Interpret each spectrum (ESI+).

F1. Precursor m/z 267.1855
strong (>30%): 183.0916 [C12H11N2+ (loss of C6H12)] 267.1853 [precursor]
medium (5-30%): 166.0649 [C12H8N+]
weak (<5%): 182.0836 219.0452 249.1844
Composition C18H23N2+; not identified further. Estimated probability 1.00. It comes off at 0.6 min. CE 30.
Ranked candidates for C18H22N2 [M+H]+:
- CC(C)CC(C)N=C1C=CC(=Nc2ccccc2)C=C1: 0.30
- CCC(C)C(C)N=C1C=CC(=Nc2ccccc2)C=C1: 0.04
- other: 0.66

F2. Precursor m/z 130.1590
strong (>30%): 88.1121 [C5H14N+ (loss of C3H6)] 130.1590 [precursor]
medium (5-30%): 74.0965 [C4H12N+ (loss of C4H8)]
Composition C8H20N+; not identified further. Estimated probability 1.00. It comes off at 0.6 min. CE 30.

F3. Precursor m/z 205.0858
strong (>30%): 149.0233 [C8H5O3+ (loss of C4H8)]
Composition C12H13O3+; not identified further. Estimated probability 0.99. It comes off at 0.6 min. CE 30.

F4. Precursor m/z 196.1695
strong (>30%): 196.1694 [precursor]
weak (<5%): 81.0698 [C6H9+] 84.0443 [C4H6NO+] 95.0855 [C7H11+]
Composition C12H22NO+; not identified further. Estimated probability 1.00. It comes off at 0.6 min. CE 30.

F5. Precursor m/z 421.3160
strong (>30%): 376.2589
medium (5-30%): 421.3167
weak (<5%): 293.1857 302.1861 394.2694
No confident match or formula. It comes off at 0.6 min. CE 30.

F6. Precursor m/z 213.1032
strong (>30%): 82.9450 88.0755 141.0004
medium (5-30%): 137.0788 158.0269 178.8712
Not annotated. It comes off at 0.6 min. CE 30.

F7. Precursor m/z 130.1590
strong (>30%): 88.1121 [C5H14N+ (loss of C3H6)] 130.1590 [precursor]
medium (5-30%): 74.0964 [C4H12N+ (loss of C4H8)]
weak (<5%): 86.0964
Composition C8H20N+; not identified further. Class: Organonitrogen compounds. Estimated probability 1.00. It comes off at 0.6 min. CE 30.

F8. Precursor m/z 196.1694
strong (>30%): 196.1695 [precursor]
weak (<5%): 81.0698 [C6H9+] 84.0445 [C4H6NO+] 95.0857 [C7H11+]
Composition C12H22NO+; not identified further. Estimated probability 1.00. It comes off at 0.6 min. CE 30.

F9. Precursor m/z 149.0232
strong (>30%): 149.0233 [precursor]
medium (5-30%): 121.0283 [C7H5O2+ (loss of CO)] 121.0393
weak (<5%): 93.0334 [C6H5O+ (loss of C2O2)] 111.0439
Composition C8H5O3+; not identified further. Estimated probability 1.00. It comes off at 0.7 min. CE 30.

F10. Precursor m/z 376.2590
strong (>30%): 376.2591 [precursor]
medium (5-30%): 292.2019 [C16H26N3O2+ (loss of C5H8O)] 293.1855 [C16H25N2O3+ (loss of C5H9N)] 302.1862 [C17H24N3O2+ (loss of C4H10O)]
weak (<5%): 94.0604 209.1283 [C11H17N2O2+] 210.1120 [C11H16NO3+] 218.1286 [C12H16N3O+] 275.1756 [C16H23N2O2+] 358.2467
Composition C21H34N3O3+; not identified further. Estimated probability 0.93. It comes off at 0.7 min. CE 30.

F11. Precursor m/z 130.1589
strong (>30%): 88.1121 [C5H14N+ (loss of C3H6)] 130.1590 [precursor]
medium (5-30%): 74.0964 [C4H12N+ (loss of C4H8)]
weak (<5%): 86.0963
Composition C8H20N+; not identified further. Estimated probability 1.00. It comes off at 0.7 min. CE 30.

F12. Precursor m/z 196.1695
strong (>30%): 196.1695 [precursor]
weak (<5%): 81.0697 [C6H9+] 84.0443 [C4H6NO+] 95.0854 [C7H11+] 178.1591 [C12H20N+ (loss of H2O)]
Composition C12H22NO+; not identified further. Estimated probability 0.99. It comes off at 0.7 min. CE 30.

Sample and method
Organism: Homo sapiens
Acquired on: Thermo Q Exactive HF hybrid Orbitrap
Sample: time: 6 days; material: iPSC-derived cardiomyocytes; mass range: lowmz; method: reversed phase C18, positive mode; treatment: fatty acid supplementation; genotype: HADHA mutant
Project: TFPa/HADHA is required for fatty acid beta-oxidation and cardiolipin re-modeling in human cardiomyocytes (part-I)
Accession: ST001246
